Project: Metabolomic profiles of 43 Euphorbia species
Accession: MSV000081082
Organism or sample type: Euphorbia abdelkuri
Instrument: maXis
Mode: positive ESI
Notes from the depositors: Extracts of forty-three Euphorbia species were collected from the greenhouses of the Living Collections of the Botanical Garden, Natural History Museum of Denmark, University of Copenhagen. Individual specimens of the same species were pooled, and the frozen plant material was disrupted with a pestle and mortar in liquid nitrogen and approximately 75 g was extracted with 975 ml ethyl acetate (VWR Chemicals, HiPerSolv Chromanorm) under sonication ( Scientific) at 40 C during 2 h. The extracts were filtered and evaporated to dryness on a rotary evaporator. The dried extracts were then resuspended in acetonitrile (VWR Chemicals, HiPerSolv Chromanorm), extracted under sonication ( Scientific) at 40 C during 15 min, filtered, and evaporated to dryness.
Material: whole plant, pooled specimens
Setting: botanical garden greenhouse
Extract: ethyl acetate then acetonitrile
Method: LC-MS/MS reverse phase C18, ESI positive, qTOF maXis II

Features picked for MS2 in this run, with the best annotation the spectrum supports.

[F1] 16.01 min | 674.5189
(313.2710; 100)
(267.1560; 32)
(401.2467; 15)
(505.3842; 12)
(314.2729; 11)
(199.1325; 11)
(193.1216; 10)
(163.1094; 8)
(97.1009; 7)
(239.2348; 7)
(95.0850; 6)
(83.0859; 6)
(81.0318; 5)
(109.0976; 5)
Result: C37H72NO9+; most likely C37H68O9 as [M+NH4]+. No structure assigned. Estimated probability 0.91.
Peaks: 83.0859 C6H11+; 95.0850 C7H11+; 97.1009 C7H13+; 193.1216 C12H17O2+; 199.1325 C11H19O3+; 239.2348 C16H31O+; 313.2710 C19H37O3+

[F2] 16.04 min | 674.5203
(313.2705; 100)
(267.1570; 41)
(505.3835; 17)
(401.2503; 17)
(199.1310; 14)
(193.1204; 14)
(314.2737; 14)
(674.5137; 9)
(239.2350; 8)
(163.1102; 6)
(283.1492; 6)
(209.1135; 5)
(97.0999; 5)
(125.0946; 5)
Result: C37H72NO9+; most likely C37H68O9 as [M+NH4]+. No structure assigned. Estimated probability 0.92.
Peaks: 97.0999 C7H13+; 125.0946 C8H13O+; 163.1102 C11H15O+; 193.1204 C12H17O2+; 199.1310 C11H19O3+; 239.2350 C16H31O+; 267.1570 C15H23O4+; 313.2705 C19H37O3+; 401.2503 C21H37O7+; 674.5137 precursor

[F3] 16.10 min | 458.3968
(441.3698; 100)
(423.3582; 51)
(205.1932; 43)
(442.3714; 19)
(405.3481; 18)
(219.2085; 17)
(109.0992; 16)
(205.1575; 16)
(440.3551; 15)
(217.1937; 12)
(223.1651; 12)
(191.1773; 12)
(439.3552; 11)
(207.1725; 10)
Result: Composition C30H52NO2+; not identified further. Estimated probability 0.99.
Peaks: 205.1575 C14H21O+; 205.1932 C15H25+; 207.1725 C14H23O+; 217.1937 C16H25+; 219.2085 C16H27+; 405.3481 C30H45+ (2 H2O + NH3 lost); 423.3582 C30H47O+ (H2O + NH3 lost); 441.3698 C30H49O2+ (NH3 lost)

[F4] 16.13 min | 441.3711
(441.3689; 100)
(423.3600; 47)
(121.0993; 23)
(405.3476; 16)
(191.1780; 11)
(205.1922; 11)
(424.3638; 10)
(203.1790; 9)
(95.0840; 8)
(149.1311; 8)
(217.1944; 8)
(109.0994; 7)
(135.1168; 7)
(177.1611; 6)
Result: Composition C30H49O2+; not identified further. Estimated probability 1.00. Co-elutes with F3, which gives this ion as a fragment: possibly formed in the source.
Peaks: 95.0840 C7H11+; 135.1168 C10H15+; 203.1790 C15H23+; 217.1944 C16H25+; 405.3476 C30H45+ (2 H2O lost); 423.3600 C30H47O+ (H2O lost); 441.3689 precursor

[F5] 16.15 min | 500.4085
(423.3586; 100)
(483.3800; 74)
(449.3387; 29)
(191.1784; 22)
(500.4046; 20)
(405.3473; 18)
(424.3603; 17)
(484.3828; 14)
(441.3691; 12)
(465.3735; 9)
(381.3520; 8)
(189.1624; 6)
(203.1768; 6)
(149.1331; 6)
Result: C32H54NO3+; most likely C32H50O3 as [M+NH4]+. No structure assigned. Likely class: Prenol lipids. Estimated probability 0.94.
Peaks: 189.1624 C14H21+; 405.3473 C30H45+ (C2H9NO3 lost); 423.3586 C30H47O+ (C2H7NO2 lost); 441.3691 C30H49O2+ (C2H5NO lost); 483.3800 C32H51O3+ (NH3 lost); 500.4046 precursor

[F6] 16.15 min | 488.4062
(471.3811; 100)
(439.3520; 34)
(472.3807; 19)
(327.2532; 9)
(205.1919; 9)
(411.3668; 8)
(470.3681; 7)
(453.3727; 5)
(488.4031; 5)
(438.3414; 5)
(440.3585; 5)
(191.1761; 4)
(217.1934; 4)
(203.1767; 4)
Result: C31H54NO3+; most likely C31H50O3 as [M+NH4]+. No structure assigned. Estimated probability 0.94.
Peaks: 217.1934 C16H25+; 471.3811 C31H51O3+ (NH3 lost); 488.4031 precursor

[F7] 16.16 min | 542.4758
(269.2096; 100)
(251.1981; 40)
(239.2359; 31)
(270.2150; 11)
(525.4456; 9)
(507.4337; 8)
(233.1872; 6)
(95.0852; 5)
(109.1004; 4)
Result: C32H64NO5+; most likely C32H60O5 as [M+NH4]+. No structure assigned. Estimated probability 0.96.
Peaks: 95.0852 C7H11+; 109.1004 C8H13+; 239.2359 C16H31O+; 251.1981 C16H27O2+; 269.2096 C16H29O3+; 525.4456 C32H61O5+ (NH3 lost)

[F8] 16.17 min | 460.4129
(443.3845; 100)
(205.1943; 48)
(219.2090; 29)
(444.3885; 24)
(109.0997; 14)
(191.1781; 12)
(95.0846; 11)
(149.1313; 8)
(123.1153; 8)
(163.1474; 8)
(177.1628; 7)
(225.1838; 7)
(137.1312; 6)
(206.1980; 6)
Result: Composition C30H54NO2+; not identified further. Estimated probability 1.00.
Peaks: 95.0846 C7H11+; 109.0997 C8H13+; 123.1153 C9H15+; 137.1312 C10H17+; 163.1474 C12H19+; 177.1628 C13H21+; 205.1943 C15H25+; 219.2090 C16H27+; 225.1838 C14H25O2+; 443.3845 C30H51O2+ (NH3 lost)

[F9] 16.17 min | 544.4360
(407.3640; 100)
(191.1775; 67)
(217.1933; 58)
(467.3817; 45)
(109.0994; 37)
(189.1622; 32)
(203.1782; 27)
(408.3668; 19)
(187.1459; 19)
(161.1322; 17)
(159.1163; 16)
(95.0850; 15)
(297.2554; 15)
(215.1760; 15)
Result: C34H58NO4+; most likely C34H54O4 as [M+NH4]+. No structure assigned. Estimated probability 0.91.
Peaks: 95.0850 C7H11+; 159.1163 C12H15+; 161.1322 C12H17+; 189.1622 C14H21+; 203.1782 C15H23+; 217.1933 C16H25+; 297.2554 C22H33+; 407.3640 C30H47+ (C4H11NO4 lost)

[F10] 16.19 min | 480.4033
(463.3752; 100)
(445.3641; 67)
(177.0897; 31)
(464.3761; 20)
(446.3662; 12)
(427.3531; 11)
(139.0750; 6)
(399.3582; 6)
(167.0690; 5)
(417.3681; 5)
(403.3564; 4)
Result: C29H54NO4+; most likely C29H50O4 as [M+NH4]+. No structure assigned. Estimated probability 0.98.
Peaks: 139.0750 C8H11O2+; 167.0690 C9H11O3+; 177.0897 C11H13O2+; 399.3582 C28H47O+ (CH7NO3 lost); 417.3681 C28H49O2+ (CH5NO2 lost); 427.3531 C29H47O2+ (2 H2O + NH3 lost); 445.3641 C29H49O3+ (H2O + NH3 lost); 463.3752 C29H51O4+ (NH3 lost)
Chance of each structure for C29H50O4 [M+NH4]+: CC1=C(CCC(C)(O)CCCC(C)CCCC(C)CCCC(C)C)C(=O)C2(C)OC2(C)C1=O 0.16; Alpha-Tocospiro A, CC(=O)C1(O)C(C)=C(C)C(=O)C12CCC(C)(CCCC(C)CCCC(C)CCCC(C)C)O2 0.15; CC1=C(C)C(=O)C2(CCC(C)(O)CCCC(C)CCCC(C)CCCC(C)C)OC2(C)C1=O 0.10; CC1=C2CCC(C)(CCCC(C)CCCC(C)CCCC(C)C)OC23OC3(C)C(C)(O)C1=O 0.07; CC(=O)C12OC(C)(CCCC(C)CCCC(C)CCCC(C)C)CCC1(O)C(=O)C(C)=C2C 0.05; other 0.47

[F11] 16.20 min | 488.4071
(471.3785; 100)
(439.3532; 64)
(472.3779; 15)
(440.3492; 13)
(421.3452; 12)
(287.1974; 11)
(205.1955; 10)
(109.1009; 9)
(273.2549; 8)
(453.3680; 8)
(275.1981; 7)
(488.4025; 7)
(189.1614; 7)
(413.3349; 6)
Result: C31H54NO3+; most likely C31H50O3 as [M+NH4]+. No structure assigned. Estimated probability 0.95.
Peaks: 109.1009 C8H13+; 273.2549 C20H33+; 275.1981 C18H27O2+; 287.1974 C19H27O2+; 421.3452 C30H45O+ (CH9NO2 lost); 439.3532 C30H47O2+ (CH7NO lost); 440.3492 C29H46NO2+ (C2H8O lost); 453.3680 C31H49O2+ (H2O + NH3 lost); 471.3785 C31H51O3+ (NH3 lost); 488.4025 precursor

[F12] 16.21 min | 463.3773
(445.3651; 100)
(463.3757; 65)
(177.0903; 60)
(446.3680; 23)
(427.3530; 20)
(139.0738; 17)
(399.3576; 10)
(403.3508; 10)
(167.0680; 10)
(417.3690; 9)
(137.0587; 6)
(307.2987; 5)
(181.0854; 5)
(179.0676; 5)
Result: Composition C29H51O4+; not identified further. Estimated probability 1.00.
Peaks: 137.0587 C8H9O2+; 139.0738 C8H11O2+; 177.0903 C11H13O2+; 181.0854 C10H13O3+; 307.2987 C21H39O+ (C8H12O3 lost); 399.3576 C28H47O+ (CH2O2 + H2O lost); 417.3690 C28H49O2+ (CH2O2 lost); 427.3530 C29H47O2+ (2 H2O lost); 445.3651 C29H49O3+ (H2O lost); 463.3757 precursor

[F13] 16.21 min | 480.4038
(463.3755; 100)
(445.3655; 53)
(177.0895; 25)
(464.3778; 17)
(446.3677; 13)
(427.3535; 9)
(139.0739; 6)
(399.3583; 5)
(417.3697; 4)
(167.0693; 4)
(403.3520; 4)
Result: C29H54NO4+; most likely C29H50O4 as [M+NH4]+. No structure assigned. Estimated probability 0.98.
Peaks: 139.0739 C8H11O2+; 167.0693 C9H11O3+; 177.0895 C11H13O2+; 399.3583 C28H47O+ (CH7NO3 lost); 417.3697 C28H49O2+ (CH5NO2 lost); 427.3535 C29H47O2+ (2 H2O + NH3 lost); 445.3655 C29H49O3+ (H2O + NH3 lost); 463.3755 C29H51O4+ (NH3 lost)
Chance of each structure for C29H50O4 [M+NH4]+: CC1=C(CCC(C)(O)CCCC(C)CCCC(C)CCCC(C)C)C(=O)C2(C)OC2(C)C1=O 0.16; Alpha-Tocospiro A, CC(=O)C1(O)C(C)=C(C)C(=O)C12CCC(C)(CCCC(C)CCCC(C)CCCC(C)C)O2 0.15; CC1=C(C)C(=O)C2(CCC(C)(O)CCCC(C)CCCC(C)CCCC(C)C)OC2(C)C1=O 0.10; CC1=C2CCC(C)(CCCC(C)CCCC(C)CCCC(C)C)OC23OC3(C)C(C)(O)C1=O 0.07; CC(=O)C12OC(C)(CCCC(C)CCCC(C)CCCC(C)C)CCC1(O)C(=O)C(C)=C2C 0.05; other 0.47

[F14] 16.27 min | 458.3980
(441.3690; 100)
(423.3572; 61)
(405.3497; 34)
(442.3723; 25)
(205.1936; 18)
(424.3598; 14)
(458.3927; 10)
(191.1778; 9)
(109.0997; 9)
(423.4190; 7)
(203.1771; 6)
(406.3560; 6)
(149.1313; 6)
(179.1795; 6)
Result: C30H52NO2+; most likely C30H48O2 as [M+NH4]+. No structure assigned. Estimated probability 0.95.
Peaks: 109.0997 C8H13+; 203.1771 C15H23+; 205.1936 C15H25+; 405.3497 C30H45+ (2 H2O + NH3 lost); 441.3690 C30H49O2+ (NH3 lost); 458.3927 precursor

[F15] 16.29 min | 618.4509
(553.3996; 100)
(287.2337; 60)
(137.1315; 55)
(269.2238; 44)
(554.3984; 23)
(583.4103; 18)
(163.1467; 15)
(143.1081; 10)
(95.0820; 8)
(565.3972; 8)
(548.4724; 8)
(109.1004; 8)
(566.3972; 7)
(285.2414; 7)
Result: C40H60NO4+; most likely C40H56O4 as [M+NH4]+. No structure assigned. Likely class: Prenol lipids. Estimated probability 0.93.
Peaks: 109.1004 C8H13+; 137.1315 C10H17+; 163.1467 C12H19+; 269.2238 C20H29+; 285.2414 C17H33O3+; 287.2337 C20H31O+; 553.3996 C39H53O2+ (CH7NO2 lost); 566.3972 C39H52NO2+ (CH8O2 lost); 583.4103 C40H55O3+ (H2O + NH3 lost)

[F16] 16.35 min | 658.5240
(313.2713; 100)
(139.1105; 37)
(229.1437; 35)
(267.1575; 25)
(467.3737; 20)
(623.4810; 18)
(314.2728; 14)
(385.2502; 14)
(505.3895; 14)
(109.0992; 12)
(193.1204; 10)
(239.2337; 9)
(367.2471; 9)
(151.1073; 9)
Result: Composition C37H72NO8+; not identified further. Estimated probability 0.97.
Peaks: 139.1105 C9H15O+; 193.1204 C12H17O2+; 229.1437 C15H19NO+•; 267.1575 C15H23O4+; 313.2713 C19H37O3+; 623.4810 C37H67O7+ (H2O + NH3 lost)

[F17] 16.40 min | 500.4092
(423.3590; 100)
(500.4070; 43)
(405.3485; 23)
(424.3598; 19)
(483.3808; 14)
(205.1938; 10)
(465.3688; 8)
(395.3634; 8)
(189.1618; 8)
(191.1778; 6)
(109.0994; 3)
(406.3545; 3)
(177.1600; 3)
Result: C32H54NO3+; most likely C32H50O3 as [M+NH4]+. No structure assigned. Estimated probability 0.98.
Peaks: 189.1618 C14H21+; 205.1938 C15H25+; 395.3634 C29H47+ (C3H7NO3 lost); 405.3485 C30H45+ (C2H9NO3 lost); 423.3590 C30H47O+ (C2H7NO2 lost); 465.3688 C32H49O2+ (H2O + NH3 lost); 483.3808 C32H51O3+ (NH3 lost); 500.4070 precursor

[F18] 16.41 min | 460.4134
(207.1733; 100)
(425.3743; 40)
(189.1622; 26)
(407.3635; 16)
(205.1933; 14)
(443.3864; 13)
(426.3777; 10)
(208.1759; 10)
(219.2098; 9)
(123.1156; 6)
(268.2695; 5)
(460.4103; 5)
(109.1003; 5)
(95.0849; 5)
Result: Composition C30H54NO2+; not identified further. Estimated probability 0.99.
Peaks: 95.0849 C7H11+; 109.1003 C8H13+; 123.1156 C9H15+; 189.1622 C14H21+; 205.1933 C15H25+; 207.1733 C14H23O+; 219.2098 C16H27+; 407.3635 C30H47+ (2 H2O + NH3 lost); 425.3743 C30H49O+ (H2O + NH3 lost); 443.3864 C30H51O2+ (NH3 lost); 460.4103 precursor

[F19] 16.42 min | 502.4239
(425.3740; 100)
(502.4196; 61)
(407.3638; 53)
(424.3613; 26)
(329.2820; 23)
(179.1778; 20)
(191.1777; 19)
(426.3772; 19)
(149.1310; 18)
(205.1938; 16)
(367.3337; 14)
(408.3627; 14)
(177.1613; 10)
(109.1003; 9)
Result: C32H56NO3+; most likely C32H52O3 as [M+NH4]+. No structure assigned. Likely class: Prenol lipids. Estimated probability 0.93.
Peaks: 109.1003 C8H13+; 179.1778 C13H23+; 205.1938 C15H25+; 329.2820 C23H37O+ (C9H19NO2 lost); 367.3337 C27H43+ (C5H13NO3 lost); 407.3638 C30H47+ (C2H9NO3 lost); 425.3740 C30H49O+ (C2H7NO2 lost); 502.4196 precursor

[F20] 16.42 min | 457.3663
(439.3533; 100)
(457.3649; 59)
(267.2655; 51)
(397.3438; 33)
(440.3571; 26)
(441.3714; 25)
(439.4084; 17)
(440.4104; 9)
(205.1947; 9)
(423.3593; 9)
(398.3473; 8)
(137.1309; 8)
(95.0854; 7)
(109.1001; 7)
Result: Composition C30H49O3+; not identified further. Estimated probability 1.00.
Peaks: 95.0854 C7H11+; 109.1001 C8H13+; 137.1309 C10H17+; 267.2655 C18H35O+ (C12H14O2 lost); 397.3438 C28H45O+ (C2H4O2 lost); 439.3533 C30H47O2+ (H2O lost); 457.3649 precursor

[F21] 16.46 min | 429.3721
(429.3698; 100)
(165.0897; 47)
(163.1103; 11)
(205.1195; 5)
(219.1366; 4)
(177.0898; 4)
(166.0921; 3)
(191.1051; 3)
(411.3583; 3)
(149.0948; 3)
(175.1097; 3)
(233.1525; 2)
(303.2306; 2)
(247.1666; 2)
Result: Composition C29H49O2+; not identified further. Likely class: Prenol lipids. Estimated probability 0.99.
Peaks: 149.0948 C10H13O+; 163.1103 C11H15O+; 165.0897 C10H13O2+; 175.1097 C12H15O+; 177.0898 C11H13O2+; 191.1051 C12H15O2+; 219.1366 C14H19O2+; 233.1525 C15H21O2+ (C14H28 lost); 303.2306 C20H31O2+ (C9H18 lost); 411.3583 C29H47O+ (H2O lost); 429.3698 precursor
Chance of each structure: Cc1c(C)c2c(c(C)c1O)C=CC(C)(CCCC(C)CCCC(C)CCCC(C)C)O2 as [M+H]+ 0.12; Tocopherylquinone, CC1=C(C)C(=O)C(CCC(C)(O)CCCC(C)CCCC(C)CCCC(C)C)=C(C)C1=O as [M+H-H2O]+ 0.09; Cc1c(C)c2c(c(C)c1O)CCC(C)(CCCC(C)CCCC(C)CCCC(C)(C)O)O2 as [M+H-H2O]+ 0.04; 13-hydroxy-alpha-tocopherol, Cc1c(C)c2c(c(C)c1O)CCC(C)(CCCC(C)CCCC(C)CCCC(C)CO)O2 as [M+H-H2O]+ 0.03; other 0.72

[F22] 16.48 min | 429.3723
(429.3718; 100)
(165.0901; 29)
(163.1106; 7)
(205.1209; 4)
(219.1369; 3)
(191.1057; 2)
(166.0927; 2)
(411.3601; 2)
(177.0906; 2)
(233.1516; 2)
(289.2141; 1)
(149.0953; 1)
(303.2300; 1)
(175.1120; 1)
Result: Composition C29H49O2+; not identified further. Likely class: Prenol lipids. Estimated probability 0.99.
Peaks: 149.0953 C10H13O+; 163.1106 C11H15O+; 165.0901 C10H13O2+; 177.0906 C11H13O2+; 191.1057 C12H15O2+; 205.1209 C13H17O2+; 219.1369 C14H19O2+; 233.1516 C15H21O2+ (C14H28 lost); 289.2141 C19H29O2+ (C10H20 lost); 303.2300 C20H31O2+ (C9H18 lost); 411.3601 C29H47O+ (H2O lost); 429.3718 precursor
Chance of each structure: Cc1c(C)c2c(c(C)c1O)C=CC(C)(CCCC(C)CCCC(C)CCCC(C)C)O2 as [M+H]+ 0.12; Tocopherylquinone, CC1=C(C)C(=O)C(CCC(C)(O)CCCC(C)CCCC(C)CCCC(C)C)=C(C)C1=O as [M+H-H2O]+ 0.09; Cc1c(C)c2c(c(C)c1O)CCC(C)(CCCC(C)CCCC(C)CCCC(C)(C)O)O2 as [M+H-H2O]+ 0.04; 13-hydroxy-alpha-tocopherol, Cc1c(C)c2c(c(C)c1O)CCC(C)(CCCC(C)CCCC(C)CCCC(C)CO)O2 as [M+H-H2O]+ 0.03; other 0.72

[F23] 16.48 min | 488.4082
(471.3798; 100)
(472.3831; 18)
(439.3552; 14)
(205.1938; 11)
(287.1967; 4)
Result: C31H54NO3+; most likely C31H50O3 as [M+NH4]+. No structure assigned. Likely class: Prenol lipids. Estimated probability 0.96.
Peaks: 205.1938 C15H25+; 439.3552 C30H47O2+ (CH7NO lost); 471.3798 C31H51O3+ (NH3 lost)

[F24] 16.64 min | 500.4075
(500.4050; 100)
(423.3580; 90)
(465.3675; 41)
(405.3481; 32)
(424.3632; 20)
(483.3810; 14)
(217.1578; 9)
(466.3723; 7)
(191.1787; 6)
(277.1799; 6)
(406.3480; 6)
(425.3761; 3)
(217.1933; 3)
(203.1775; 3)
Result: C32H54NO3+; most likely C32H50O3 as [M+NH4]+. No structure assigned. Estimated probability 0.97.
Peaks: 217.1578 C15H21O+; 405.3481 C30H45+ (C2H9NO3 lost); 423.3580 C30H47O+ (C2H7NO2 lost); 465.3675 C32H49O2+ (H2O + NH3 lost); 483.3810 C32H51O3+ (NH3 lost); 500.4050 precursor

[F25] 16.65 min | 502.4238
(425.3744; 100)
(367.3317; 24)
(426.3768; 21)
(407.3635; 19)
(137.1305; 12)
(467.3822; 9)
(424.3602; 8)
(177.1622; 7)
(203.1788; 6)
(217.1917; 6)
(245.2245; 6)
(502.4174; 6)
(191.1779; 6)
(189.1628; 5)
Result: C32H56NO3+; most likely C32H52O3 as [M+NH4]+. No structure assigned. Likely class: Prenol lipids. Estimated probability 0.95.
Peaks: 177.1622 C13H21+; 189.1628 C14H21+; 203.1788 C15H23+; 245.2245 C18H29+; 407.3635 C30H47+ (C2H9NO3 lost); 425.3744 C30H49O+ (C2H7NO2 lost); 502.4174 precursor

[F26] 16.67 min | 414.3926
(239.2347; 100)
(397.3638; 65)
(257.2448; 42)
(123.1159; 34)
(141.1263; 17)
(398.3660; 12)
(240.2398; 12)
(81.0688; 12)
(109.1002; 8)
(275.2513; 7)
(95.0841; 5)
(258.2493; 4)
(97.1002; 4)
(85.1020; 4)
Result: C25H52NO3+; most likely C25H48O3 as [M+NH4]+. No structure assigned. Estimated probability 0.93.
Peaks: 81.0688 C6H9+; 95.0841 C7H11+; 97.1002 C7H13+; 109.1002 C8H13+; 123.1159 C9H15+; 141.1263 C9H17O+; 239.2347 C16H31O+ (C9H21NO2 lost); 257.2448 C16H33O2+ (C9H19NO lost); 397.3638 C25H49O3+ (NH3 lost)

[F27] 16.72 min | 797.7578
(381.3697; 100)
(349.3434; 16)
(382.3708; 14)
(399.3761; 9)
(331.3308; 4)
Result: Unknown.

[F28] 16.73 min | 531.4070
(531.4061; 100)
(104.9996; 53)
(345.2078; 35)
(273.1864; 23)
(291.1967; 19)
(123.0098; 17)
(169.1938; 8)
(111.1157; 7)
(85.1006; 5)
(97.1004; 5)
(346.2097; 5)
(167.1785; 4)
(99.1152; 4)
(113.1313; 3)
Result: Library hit: CCCCCCCCCCCCOC(=O)CCSCCC(=O)OCCCCCCC(O)CCCCC; C30H58O5S; [M+H]+. Chain, branch and double-bond positions are not determined. (Carboxylic acids and derivatives).
Peaks: 85.1006 C6H13+; 97.1004 C7H13+; 99.1152 C7H15+; 104.9996 C3H5O2S+; 111.1157 C8H15+; 113.1313 C8H17+; 123.0098 C3H7O3S+; 167.1785 C12H23+; 169.1938 C12H25+; 273.1864 C15H29O2S+; 291.1967 C15H31O3S+; 345.2078 C18H33O4S+ (C12H26O lost); 531.4061 precursor

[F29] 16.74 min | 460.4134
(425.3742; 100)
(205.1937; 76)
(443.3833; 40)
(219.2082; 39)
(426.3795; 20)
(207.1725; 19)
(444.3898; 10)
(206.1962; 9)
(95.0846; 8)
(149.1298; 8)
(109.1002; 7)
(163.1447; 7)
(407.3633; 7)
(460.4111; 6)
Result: C30H54NO2+; most likely C30H50O2 as [M+NH4]+. No structure assigned. Estimated probability 0.92.
Peaks: 95.0846 C7H11+; 109.1002 C8H13+; 205.1937 C15H25+; 207.1725 C14H23O+; 219.2082 C16H27+; 407.3633 C30H47+ (2 H2O + NH3 lost); 425.3742 C30H49O+ (H2O + NH3 lost); 443.3833 C30H51O2+ (NH3 lost); 460.4111 precursor

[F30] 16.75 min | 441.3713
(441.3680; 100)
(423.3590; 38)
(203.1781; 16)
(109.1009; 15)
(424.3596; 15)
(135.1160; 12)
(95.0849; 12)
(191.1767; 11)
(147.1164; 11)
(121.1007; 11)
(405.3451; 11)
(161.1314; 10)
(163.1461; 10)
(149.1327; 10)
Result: Composition C30H49O2+; not identified further. Likely class: Prenol lipids. Estimated probability 1.00.
Peaks: 95.0849 C7H11+; 109.1009 C8H13+; 135.1160 C10H15+; 147.1164 C11H15+; 161.1314 C12H17+; 163.1461 C12H19+; 203.1781 C15H23+; 423.3590 C30H47O+ (H2O lost); 441.3680 precursor

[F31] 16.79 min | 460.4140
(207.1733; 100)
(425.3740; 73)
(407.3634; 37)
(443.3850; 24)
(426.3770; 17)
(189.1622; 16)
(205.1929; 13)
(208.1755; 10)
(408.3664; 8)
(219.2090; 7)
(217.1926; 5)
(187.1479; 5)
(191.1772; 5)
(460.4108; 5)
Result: C30H54NO2+; most likely C30H50O2 as [M+NH4]+. No structure assigned. Estimated probability 0.99.
Peaks: 189.1622 C14H21+; 205.1929 C15H25+; 207.1733 C14H23O+; 219.2090 C16H27+; 407.3634 C30H47+ (2 H2O + NH3 lost); 425.3740 C30H49O+ (H2O + NH3 lost); 443.3850 C30H51O2+ (NH3 lost); 460.4108 precursor

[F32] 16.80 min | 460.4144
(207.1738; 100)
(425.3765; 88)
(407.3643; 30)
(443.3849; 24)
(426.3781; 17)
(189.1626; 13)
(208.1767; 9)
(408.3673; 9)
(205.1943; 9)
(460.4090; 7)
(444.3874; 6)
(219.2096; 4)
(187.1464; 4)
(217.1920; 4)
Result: C30H54NO2+; most likely C30H50O2 as [M+NH4]+. No structure assigned. Estimated probability 0.99.
Peaks: 187.1464 C14H19+; 189.1626 C14H21+; 205.1943 C15H25+; 207.1738 C14H23O+; 219.2096 C16H27+; 407.3643 C30H47+ (2 H2O + NH3 lost); 425.3765 C30H49O+ (H2O + NH3 lost); 443.3849 C30H51O2+ (NH3 lost); 460.4090 precursor

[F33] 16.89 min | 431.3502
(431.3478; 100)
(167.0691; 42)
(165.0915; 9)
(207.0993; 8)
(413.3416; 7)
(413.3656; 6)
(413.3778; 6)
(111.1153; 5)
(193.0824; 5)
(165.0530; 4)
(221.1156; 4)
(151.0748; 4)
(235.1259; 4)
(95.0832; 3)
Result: Composition C28H47O3+; not identified further. Estimated probability 0.93.
Peaks: 111.1153 C8H15+; 151.0748 C9H11O2+; 165.0530 C9H9O3+; 167.0691 C9H11O3+; 207.0993 C12H15O3+; 221.1156 C13H17O3+; 431.3478 precursor
